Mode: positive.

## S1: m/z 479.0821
303.0499 ; intensité 999 <C15H11O7+>
317.0656 ; intensité 606 <C16H13O7+>
Composition C21H19O13+; not identified further. Likely class: Flavonoids. Observed at 5.4 min.

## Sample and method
Organism or sample type: Althaea officinalis
Acquired on: Orbitrap Fusion
Setting: botanical garden, adult live plants
Material: leaf
Study: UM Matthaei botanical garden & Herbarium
Keywords: Plant peptides
